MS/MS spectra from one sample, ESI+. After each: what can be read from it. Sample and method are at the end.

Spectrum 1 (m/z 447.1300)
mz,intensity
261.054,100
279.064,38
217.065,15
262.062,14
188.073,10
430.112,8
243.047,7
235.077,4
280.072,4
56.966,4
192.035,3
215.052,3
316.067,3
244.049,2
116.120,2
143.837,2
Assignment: Unknown. It comes off at 0.7 min.

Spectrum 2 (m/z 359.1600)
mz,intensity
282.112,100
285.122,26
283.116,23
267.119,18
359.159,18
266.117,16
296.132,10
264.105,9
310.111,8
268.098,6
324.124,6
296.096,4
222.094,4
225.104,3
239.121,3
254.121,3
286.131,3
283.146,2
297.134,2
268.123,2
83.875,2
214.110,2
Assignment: Unassigned. It comes off at 1.9 min.

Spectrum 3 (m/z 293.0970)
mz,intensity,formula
160.060,100,C6H10NO4+ from *CCN(CC(=O)O)CC(=O)O
132.066,58,C5H10NO3+ (C5H7NO5 lost)
293.097,10,C10H17N2O8+ precursor
161.064,8,
114.055,6,C5H8NO2+ (C5H9NO6 lost)
86.060,5,C4H8NO+
88.039,5,C3H6NO2+
133.069,4,
247.092,3,C9H15N2O6+ (CH2O2 lost)
102.055,2,C4H8NO2+ (C6H9NO6 lost)
74.060,2,C3H8NO+
Assignment: Neutral formula C10H16N2O8 ([M+H]+); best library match EDTA, SMILES O=C(O)CN(CCN(CC(=O)O)CC(=O)O)CC(=O)O. Belongs to Organic acids and derivatives / Carboxylic acids and derivatives. It comes off at 1.9 min.

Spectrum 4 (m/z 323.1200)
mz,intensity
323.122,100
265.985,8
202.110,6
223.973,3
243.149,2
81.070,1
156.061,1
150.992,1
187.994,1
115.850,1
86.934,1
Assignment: Unknown. It comes off at 2.1 min.

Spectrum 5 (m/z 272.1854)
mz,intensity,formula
85.028,100,C4H5O2+ (C10H21NO2 lost)
272.185,59,C14H26NO4+ precursor
232.932,43,
213.116,33,
250.942,32,
123.118,23,C9H15+ (C5H11NO4 lost)
84.960,17,
111.081,15,C7H11O+ (C7H15NO3 lost)
100.076,11,C5H10NO+ (C9H16O3 lost)
182.041,8,
184.172,7,
67.055,6,C5H7+
71.969,6,
70.099,6,
74.049,6,
Assignment: Composition C14H26NO4+; not identified further. Class: Fatty Acyls. It comes off at 2.2 min.

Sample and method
Source: Homo sapiens
Acquired on: Q Exactive
Preparation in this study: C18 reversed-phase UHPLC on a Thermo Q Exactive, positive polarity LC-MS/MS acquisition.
Method: C18 RP-UHPLC, positive mode, Q Exactive
Material: blood plasma
Title: ONR HumanStudy
Repository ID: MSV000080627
